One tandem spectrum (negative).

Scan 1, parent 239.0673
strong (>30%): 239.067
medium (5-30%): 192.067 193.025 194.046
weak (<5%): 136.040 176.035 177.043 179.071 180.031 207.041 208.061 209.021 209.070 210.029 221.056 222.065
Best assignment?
C10H12N2O5, seen as [M-H]-; assigned to Dinoseb, CCC(C)c1cc([N+](=O)[O-])cc([N+](=O)[O-])c1O. Class: Phenols.
Structure candidates for C10H12N2O5 [M-H]-, most likely first: Dinoseb, CCC(C)c1cc([N+](=O)[O-])cc([N+](=O)[O-])c1O: 1.00; not listed: 0.00
